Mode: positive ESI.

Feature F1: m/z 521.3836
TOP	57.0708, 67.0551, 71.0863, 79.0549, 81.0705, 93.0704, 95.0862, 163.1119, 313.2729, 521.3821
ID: The ion is C31H53O6+. Collision energy 27.5.
Fragment ions: 57.0708: C4H9+ | 67.0551: C5H7+ | 71.0863: C5H11+ | 79.0549: C6H7+ | 81.0705: C6H9+ | 93.0704: C7H9+ | 95.0862: C7H11+ | 163.1119: C11H15O+ | 521.3821: C31H53O6+ (precursor)

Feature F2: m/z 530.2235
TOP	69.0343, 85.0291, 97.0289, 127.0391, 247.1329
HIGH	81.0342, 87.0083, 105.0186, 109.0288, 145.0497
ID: C24H36NO12+; most likely C24H32O12 as [M+NH4]+. No structure assigned. Collision energy 27.5.
Fragment ions: 69.0343: C4H5O+ | 81.0342: C5H5O+ | 85.0291: C4H5O2+ | 87.0083: C3H3O3+ | 97.0289: C5H5O2+ | 105.0186: C3H5O4+ | 109.0288: C6H5O2+ | 127.0391: C6H7O3+ | 145.0497: C6H9O4+ | 247.1329: C15H19O3+

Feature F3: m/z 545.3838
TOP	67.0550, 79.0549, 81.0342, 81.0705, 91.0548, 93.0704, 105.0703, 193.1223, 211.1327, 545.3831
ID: The ion is C33H53O6+. Collision energy 27.5.
Fragment ions: 67.0550: C5H7+ | 79.0549: C6H7+ | 81.0342: C5H5O+ | 81.0705: C6H9+ | 91.0548: C7H7+ | 93.0704: C7H9+ | 105.0703: C8H9+ | 193.1223: C12H17O2+ | 211.1327: C12H19O3+ | 545.3831: C33H53O6+ (precursor)

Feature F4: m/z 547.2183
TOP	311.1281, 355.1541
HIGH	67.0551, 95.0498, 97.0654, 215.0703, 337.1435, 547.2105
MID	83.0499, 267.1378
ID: The ion is C28H35O11+. Collision energy 27.5.
Fragment ions: 67.0551: C5H7+ | 83.0499: C5H7O+ | 95.0498: C6H7O+ | 97.0654: C6H9O+ | 215.0703: C13H11O3+ | 267.1378: C18H19O2+ | 311.1281: C19H19O4+ | 337.1435: C21H21O4+ | 355.1541: C21H23O5+

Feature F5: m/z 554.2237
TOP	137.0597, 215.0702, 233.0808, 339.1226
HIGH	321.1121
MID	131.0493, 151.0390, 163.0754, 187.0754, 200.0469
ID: C26H36NO12+; most likely C26H32O12 as [M+NH4]+. No structure assigned. Collision energy 27.5.
Fragment ions: 131.0493: C9H7O+ | 137.0597: C8H9O2+ | 151.0390: C8H7O3+ | 163.0754: C10H11O2+ | 187.0754: C12H11O2+ | 200.0469: C12H8O3+• | 215.0702: C13H11O3+ | 233.0808: C13H13O4+

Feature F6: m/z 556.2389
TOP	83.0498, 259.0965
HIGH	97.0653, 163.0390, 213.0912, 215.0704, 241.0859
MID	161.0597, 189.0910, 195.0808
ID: C26H38NO12+; most likely C26H34O12 as [M+NH4]+. No structure assigned. Collision energy 27.5.
Fragment ions: 83.0498: C5H7O+ | 97.0653: C6H9O+ | 161.0597: C10H9O2+ | 163.0390: C9H7O3+ | 189.0910: C12H13O2+ | 195.0808: C14H11O+ | 213.0912: C14H13O2+ | 215.0704: C13H11O3+ | 241.0859: C15H13O3+ | 259.0965: C15H15O4+

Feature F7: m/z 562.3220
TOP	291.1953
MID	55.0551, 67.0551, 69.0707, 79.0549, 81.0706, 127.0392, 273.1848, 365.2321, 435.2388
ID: C27H48NO11+; most likely C27H44O11 as [M+NH4]+. No structure assigned. Collision energy 27.5.
Fragment ions: 55.0551: C4H7+ | 67.0551: C5H7+ | 69.0707: C5H9+ | 79.0549: C6H7+ | 81.0706: C6H9+ | 127.0392: C6H7O3+ | 273.1848: C18H25O2+ | 291.1953: C18H27O3+ | 365.2321: C21H33O5+ | 435.2388: C24H35O7+

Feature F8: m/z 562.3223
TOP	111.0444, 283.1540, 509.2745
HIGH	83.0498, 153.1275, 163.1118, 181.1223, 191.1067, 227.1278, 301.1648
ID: C27H48NO11+; most likely C27H44O11 as [M+NH4]+. No structure assigned. Collision energy 27.5.
Fragment ions: 83.0498: C5H7O+ | 111.0444: C6H7O2+ | 153.1275: C10H17O+ | 163.1118: C11H15O+ | 181.1223: C11H17O2+ | 191.1067: C12H15O2+ | 227.1278: C12H19O4+ | 283.1540: C15H23O5+ | 301.1648: C15H25O6+ | 509.2745: C27H41O9+ (loss of 2 H2O + NH3)

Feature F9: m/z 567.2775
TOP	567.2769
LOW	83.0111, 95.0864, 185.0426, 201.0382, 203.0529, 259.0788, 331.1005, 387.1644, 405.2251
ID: C27H44NaO11+; most likely C27H44O11 as [M+Na]+. No structure assigned. Collision energy 27.5.
Fragment ions: 83.0111: C2H4NaO2+ | 95.0864: C7H11+ | 185.0426: C6H10NaO5+ | 201.0382: C6H10NaO6+ | 203.0529: C6H12NaO6+ | 259.0788: C9H16NaO7+ | 331.1005: C12H20NaO9+ | 387.1644: C16H28NaO9+ | 405.2251: C21H34NaO6+ | 567.2769: C27H44NaO11+ (precursor)

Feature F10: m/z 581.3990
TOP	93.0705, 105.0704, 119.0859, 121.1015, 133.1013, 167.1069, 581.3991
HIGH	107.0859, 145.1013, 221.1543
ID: Best ion formula, uncertain: C40H53O3+. Collision energy 27.5.
Fragment ions: 93.0705: C7H9+ | 105.0704: C8H9+ | 107.0859: C8H11+ | 119.0859: C9H11+ | 121.1015: C9H13+ | 133.1013: C10H13+ | 145.1013: C11H13+ | 167.1069: C10H15O2+ | 221.1543: C14H21O2+ | 581.3991: C40H53O3+ (precursor)

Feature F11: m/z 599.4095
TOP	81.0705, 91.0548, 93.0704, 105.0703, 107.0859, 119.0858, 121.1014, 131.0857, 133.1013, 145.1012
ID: The ion is C40H55O4+. Likely class: Prenol lipids. Collision energy 27.5.
Fragment ions: 81.0705: C6H9+ | 91.0548: C7H7+ | 93.0704: C7H9+ | 105.0703: C8H9+ | 107.0859: C8H11+ | 119.0858: C9H11+ | 121.1014: C9H13+ | 131.0857: C10H11+ | 133.1013: C10H13+ | 145.1012: C11H13+

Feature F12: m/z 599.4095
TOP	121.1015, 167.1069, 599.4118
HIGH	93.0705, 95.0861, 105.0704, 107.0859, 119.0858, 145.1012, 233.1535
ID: The ion is C40H55O4+. Likely class: Prenol lipids. Collision energy 27.5.
Fragment ions: 93.0705: C7H9+ | 95.0861: C7H11+ | 105.0704: C8H9+ | 107.0859: C8H11+ | 119.0858: C9H11+ | 121.1015: C9H13+ | 145.1012: C11H13+ | 167.1069: C10H15O2+ | 233.1535: C15H21O2+ | 599.4118: C40H55O4+ (precursor)

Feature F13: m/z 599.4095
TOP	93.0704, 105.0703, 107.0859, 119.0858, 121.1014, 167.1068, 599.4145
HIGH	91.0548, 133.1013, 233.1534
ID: The ion is C40H55O4+. Collision energy 27.5.
Fragment ions: 91.0548: C7H7+ | 93.0704: C7H9+ | 105.0703: C8H9+ | 107.0859: C8H11+ | 119.0858: C9H11+ | 121.1014: C9H13+ | 133.1013: C10H13+ | 167.1068: C10H15O2+ | 233.1534: C15H21O2+ | 599.4145: C40H55O4+ (precursor)

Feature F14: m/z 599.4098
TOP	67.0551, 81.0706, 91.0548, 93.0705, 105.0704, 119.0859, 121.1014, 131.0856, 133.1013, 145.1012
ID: The ion is C40H55O4+. Likely class: Prenol lipids. Collision energy 27.5.
Fragment ions: 67.0551: C5H7+ | 81.0706: C6H9+ | 91.0548: C7H7+ | 93.0705: C7H9+ | 105.0704: C8H9+ | 119.0859: C9H11+ | 121.1014: C9H13+ | 131.0856: C10H11+ | 133.1013: C10H13+ | 145.1012: C11H13+

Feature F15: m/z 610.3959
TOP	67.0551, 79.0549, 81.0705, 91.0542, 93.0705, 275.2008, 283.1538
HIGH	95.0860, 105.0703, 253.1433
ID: C33H56NO9+; most likely C33H52O9 as [M+NH4]+. No structure assigned. Collision energy 27.5.
Fragment ions: 67.0551: C5H7+ | 79.0549: C6H7+ | 81.0705: C6H9+ | 91.0542: C7H7+ | 93.0705: C7H9+ | 95.0860: C7H11+ | 105.0703: C8H9+ | 253.1433: C14H21O4+ | 275.2008: C18H27O2+ | 283.1538: C15H23O5+

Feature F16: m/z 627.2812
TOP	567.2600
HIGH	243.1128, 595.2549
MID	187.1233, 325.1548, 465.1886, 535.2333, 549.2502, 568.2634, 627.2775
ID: C35H39N4O7+; most likely C35H38N4O7 as [M+H]+. No structure assigned. Likely class: Tetrapyrroles and derivatives. Collision energy 27.5.
Fragment ions: 187.1233: C12H15N2+ | 243.1128: C14H15N2O2+ | 325.1548: C19H21N2O3+ | 549.2502: C33H33N4O4+ (loss of C2H6O3) | 567.2600: C33H35N4O5+ (loss of C2H4O2) | 595.2549: C34H35N4O6+ (loss of CH4O) | 627.2775: C35H39N4O7+ (precursor)
Ranked candidates for C35H38N4O7 [M+H]+: C=CC1=C(C)C(=CC2=NC(=C3c4[nH]c(Cc5[nH]c(C=O)c(C)c5CC)c(C)c4C(=O)C3C(=O)OC)C(CCC(=O)O)C2C)NC1=O 0.11 | other 0.89

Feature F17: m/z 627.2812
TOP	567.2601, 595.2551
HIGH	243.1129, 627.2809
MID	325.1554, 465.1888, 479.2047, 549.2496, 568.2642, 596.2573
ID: C35H39N4O7+; most likely C35H38N4O7 as [M+H]+. No structure assigned. Likely class: Tetrapyrroles and derivatives. Collision energy 27.5.
Fragment ions: 243.1129: C14H15N2O2+ | 325.1554: C19H21N2O3+ | 549.2496: C33H33N4O4+ (loss of C2H6O3) | 567.2601: C33H35N4O5+ (loss of C2H4O2) | 595.2551: C34H35N4O6+ (loss of CH4O) | 627.2809: C35H39N4O7+ (precursor)
Ranked candidates for C35H38N4O7 [M+H]+: C=CC1=C(C)C(=CC2=NC(=C3c4[nH]c(Cc5[nH]c(C=O)c(C)c5CC)c(C)c4C(=O)C3C(=O)OC)C(CCC(=O)O)C2C)NC1=O 0.11 | other 0.89

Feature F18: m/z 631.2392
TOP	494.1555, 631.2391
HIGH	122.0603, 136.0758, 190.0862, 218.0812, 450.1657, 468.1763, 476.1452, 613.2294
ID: C33H35N4O9+; most likely C33H34N4O9 as [M+H]+. No structure assigned. Collision energy 27.5.
Fragment ions: 122.0603: C7H8NO+ | 136.0758: C8H10NO+ | 190.0862: C11H12NO2+ | 218.0812: C12H12NO3+ | 450.1657: C24H24N3O6+ | 468.1763: C24H26N3O7+ | 476.1452: C25H22N3O7+ | 494.1555: C25H24N3O8+ | 613.2294: C33H33N4O8+ (loss of H2O) | 631.2391: C33H35N4O9+ (precursor)

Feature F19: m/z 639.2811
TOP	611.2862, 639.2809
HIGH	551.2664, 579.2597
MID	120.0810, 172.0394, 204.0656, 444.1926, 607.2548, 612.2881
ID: C36H39N4O7+; most likely C36H38N4O7 as [M+H]+. No structure assigned. Likely class: Tetrapyrroles and derivatives. Collision energy 27.5.
Fragment ions: 120.0810: C8H10N+ | 172.0394: C10H6NO2+ | 204.0656: C11H10NO3+ | 444.1926: C26H26N3O4+ | 551.2664: C33H35N4O4+ (loss of C3H4O3) | 579.2597: C34H35N4O5+ (loss of C2H4O2) | 607.2548: C35H35N4O6+ (loss of CH4O) | 611.2862: C35H39N4O6+ (loss of CO) | 639.2809: C36H39N4O7+ (precursor)

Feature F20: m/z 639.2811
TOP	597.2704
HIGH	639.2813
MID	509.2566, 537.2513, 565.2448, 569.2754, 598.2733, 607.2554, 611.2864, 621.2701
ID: The ion is C36H39N4O7+. Likely class: Tetrapyrroles and derivatives. Collision energy 27.5.
Fragment ions: 537.2513: C32H33N4O4+ | 565.2448: C33H33N4O5+ (loss of C3H6O2) | 569.2754: C33H37N4O5+ (loss of C3H2O2) | 597.2704: C34H37N4O6+ (loss of C2H2O) | 607.2554: C35H35N4O6+ (loss of CH4O) | 611.2864: C35H39N4O6+ (loss of CO) | 639.2813: C36H39N4O7+ (precursor)

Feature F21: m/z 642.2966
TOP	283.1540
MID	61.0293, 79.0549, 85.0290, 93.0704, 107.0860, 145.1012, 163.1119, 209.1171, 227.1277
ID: The ion is C27H48NO16+. Collision energy 27.5.
Fragment ions: 61.0293: C2H5O2+ | 79.0549: C6H7+ | 85.0290: C4H5O2+ | 93.0704: C7H9+ | 107.0860: C8H11+ | 145.1012: C11H13+ | 163.1119: C11H15O+ | 209.1171: C12H17O3+ | 227.1277: C12H19O4+ | 283.1540: C15H23O5+

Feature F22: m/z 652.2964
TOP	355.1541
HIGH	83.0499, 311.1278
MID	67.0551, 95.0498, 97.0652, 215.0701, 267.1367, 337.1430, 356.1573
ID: C32H46NO13+; most likely C32H42O13 as [M+NH4]+. No structure assigned. Collision energy 27.5.
Fragment ions: 67.0551: C5H7+ | 83.0499: C5H7O+ | 95.0498: C6H7O+ | 97.0652: C6H9O+ | 215.0701: C13H11O3+ | 311.1278: C19H19O4+ | 355.1541: C21H23O5+

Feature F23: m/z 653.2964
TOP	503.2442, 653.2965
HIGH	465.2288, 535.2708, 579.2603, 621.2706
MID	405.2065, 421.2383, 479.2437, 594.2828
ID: C37H41N4O7+; most likely C37H40N4O7 as [M+H]+. No structure assigned. Likely class: Tetrapyrroles and derivatives. Collision energy 27.5.
Fragment ions: 405.2065: C26H29O4+ | 421.2383: C27H33O4+ | 479.2437: C29H35O6+ | 579.2603: C34H35N4O5+ (loss of C3H6O2) | 621.2706: C36H37N4O6+ (loss of CH4O) | 653.2965: C37H41N4O7+ (precursor)
Ranked candidates for C37H40N4O7 [M+H]+: C=Cc1c(C)c2cc3nc(c4c5nc(cc6[nH]c(cc1[nH]2)c(C)c6CC)C(C)=C5C(=O)OC4(OC)C(=O)OC)C(CCC(=O)OC)C3C 0.30 | C=Cc1c2[nH]c(c1C)C=C1N=C(C(=C(O)C(=O)OC)C3=NC(=CC4=NC(=C2)C(C)=C4CC)C(C)=C3C(=O)OC)C(CCC(=O)OC)C1C 0.24 | CCC1=C(C=O)c2cc3[nH]c(cc4nc(c5c6[nH]c(cc1n2)c(C)c6C(=O)C5(OC)C(=O)OC)C(CCC(=O)OC)C4C)c(C)c3CC (in silico) 0.03 | other 0.43

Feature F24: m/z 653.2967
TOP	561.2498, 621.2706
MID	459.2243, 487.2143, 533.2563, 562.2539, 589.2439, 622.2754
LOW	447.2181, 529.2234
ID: C37H41N4O7+; most likely C37H40N4O7 as [M+H]+. No structure assigned. Likely class: Tetrapyrroles and derivatives. Collision energy 27.5.
Fragment ions: 459.2243: C23H31N4O6+ | 529.2234: C32H33O7+ | 561.2498: C34H33N4O4+ (loss of C3H8O3) | 621.2706: C36H37N4O6+ (loss of CH4O)
Ranked candidates for C37H40N4O7 [M+H]+: C=Cc1c2[nH]c(c1C)C=C1N=C(C(=C(O)C(=O)OC)C3=NC(=CC4=NC(=C2)C(C)=C4CC)C(C)=C3C(=O)OC)C(CCC(=O)OC)C1C 0.14 | C=Cc1c(C)c2cc3nc(c4c5nc(cc6[nH]c(cc1[nH]2)c(C)c6CC)C(C)=C5C(=O)OC4(OC)C(=O)OC)C(CCC(=O)OC)C3C 0.08 | other 0.78

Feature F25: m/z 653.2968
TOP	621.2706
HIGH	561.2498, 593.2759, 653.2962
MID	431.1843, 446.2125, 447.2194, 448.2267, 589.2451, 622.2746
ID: C37H41N4O7+; most likely C37H40N4O7 as [M+H]+. No structure assigned. Likely class: Tetrapyrroles and derivatives. Collision energy 27.5.
Fragment ions: 446.2125: C31H28NO2+ | 561.2498: C34H33N4O4+ (loss of C3H8O3) | 589.2451: C35H33N4O5+ (loss of C2H8O2) | 593.2759: C35H37N4O5+ (loss of C2H4O2) | 621.2706: C36H37N4O6+ (loss of CH4O) | 653.2962: C37H41N4O7+ (precursor)
Ranked candidates for C37H40N4O7 [M+H]+: C=Cc1c2[nH]c(c1C)C=C1N=C(C(=C(O)C(=O)OC)C3=NC(=CC4=NC(=C2)C(C)=C4CC)C(C)=C3C(=O)OC)C(CCC(=O)OC)C1C 0.11 | C=Cc1c(C)c2cc3nc(c4c5nc(cc6[nH]c(cc1[nH]2)c(C)c6CC)C(C)=C5C(=O)OC4(OC)C(=O)OC)C(CCC(=O)OC)C3C 0.05 | C=CC1=C(C)C2=NC1=Cc1[nH]c(c(CC)c1C)C=C1N=C(C(C(=O)OC)=C1C)C(C(=O)OC)=C1N=C(C2=CO)C(C)C1CCC(=O)OC 0.03 | other 0.81

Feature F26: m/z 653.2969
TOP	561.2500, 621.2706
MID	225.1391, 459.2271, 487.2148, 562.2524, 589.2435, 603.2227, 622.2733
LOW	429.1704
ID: C37H41N4O7+; most likely C37H40N4O7 as [M+H]+. No structure assigned. Likely class: Tetrapyrroles and derivatives. Collision energy 27.5.
Fragment ions: 225.1391: C15H17N2+ | 429.1704: C27H25O5+ | 487.2148: C31H27N4O2+ | 561.2500: C34H33N4O4+ (loss of C3H8O3) | 621.2706: C36H37N4O6+ (loss of CH4O)
Ranked candidates for C37H40N4O7 [M+H]+: C=Cc1c2[nH]c(c1C)C=C1N=C(C(=C(O)C(=O)OC)C3=NC(=CC4=NC(=C2)C(C)=C4CC)C(C)=C3C(=O)OC)C(CCC(=O)OC)C1C 0.14 | C=Cc1c(C)c2cc3nc(c4c5nc(cc6[nH]c(cc1[nH]2)c(C)c6CC)C(C)=C5C(=O)OC4(OC)C(=O)OC)C(CCC(=O)OC)C3C 0.08 | other 0.78

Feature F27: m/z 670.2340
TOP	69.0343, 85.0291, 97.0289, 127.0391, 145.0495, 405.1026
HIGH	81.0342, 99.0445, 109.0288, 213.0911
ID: C30H40NO16+; most likely C30H36O16 as [M+NH4]+. No structure assigned. Collision energy 27.5.
Fragment ions: 69.0343: C4H5O+ | 81.0342: C5H5O+ | 85.0291: C4H5O2+ | 97.0289: C5H5O2+ | 99.0445: C5H7O2+ | 109.0288: C6H5O2+ | 127.0391: C6H7O3+ | 145.0495: C6H9O4+ | 213.0911: C14H13O2+ | 405.1026: C16H21O12+

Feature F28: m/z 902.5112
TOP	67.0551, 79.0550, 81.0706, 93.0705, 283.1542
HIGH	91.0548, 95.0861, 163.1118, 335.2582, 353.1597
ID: C45H76NO17+; most likely C45H72O17 as [M+NH4]+. No structure assigned. Collision energy 27.5.
Fragment ions: 67.0551: C5H7+ | 79.0550: C6H7+ | 81.0706: C6H9+ | 91.0548: C7H7+ | 93.0705: C7H9+ | 95.0861: C7H11+ | 163.1118: C11H15O+ | 283.1542: C15H23O5+ | 335.2582: C21H35O3+ | 353.1597: C18H25O7+

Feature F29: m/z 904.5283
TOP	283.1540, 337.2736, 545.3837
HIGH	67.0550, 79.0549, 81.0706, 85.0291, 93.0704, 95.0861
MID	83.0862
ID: C45H78NO17+; most likely C45H74O17 as [M+NH4]+. No structure assigned. Collision energy 27.5.
Fragment ions: 67.0550: C5H7+ | 79.0549: C6H7+ | 81.0706: C6H9+ | 83.0862: C6H11+ | 85.0291: C4H5O2+ | 93.0704: C7H9+ | 95.0861: C7H11+ | 283.1540: C15H23O5+ | 337.2736: C21H37O3+ | 545.3837: C33H53O6+

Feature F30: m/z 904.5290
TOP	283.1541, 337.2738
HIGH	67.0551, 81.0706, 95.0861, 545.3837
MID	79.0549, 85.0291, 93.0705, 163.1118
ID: C45H78NO17+; most likely C45H74O17 as [M+NH4]+. No structure assigned. Collision energy 27.5.
Fragment ions: 67.0551: C5H7+ | 79.0549: C6H7+ | 81.0706: C6H9+ | 85.0291: C4H5O2+ | 93.0705: C7H9+ | 95.0861: C7H11+ | 163.1118: C11H15O+ | 283.1541: C15H23O5+ | 337.2738: C21H37O3+ | 545.3837: C33H53O6+

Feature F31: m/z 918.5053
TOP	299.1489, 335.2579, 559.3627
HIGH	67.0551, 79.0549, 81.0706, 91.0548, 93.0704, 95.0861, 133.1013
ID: C45H76NO18+; most likely C45H72O18 as [M+NH4]+. No structure assigned. Collision energy 27.5.
Fragment ions: 67.0551: C5H7+ | 79.0549: C6H7+ | 81.0706: C6H9+ | 91.0548: C7H7+ | 93.0704: C7H9+ | 95.0861: C7H11+ | 133.1013: C10H13+ | 299.1489: C15H23O6+ | 335.2579: C21H35O3+ | 559.3627: C33H51O7+

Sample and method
Species named by the depositors: Lygodium japonicum
Mass spectrometer: Q Exactive
Project: Reference metabolome of Lygodium japonicum, several tissues, redundant spectra removed
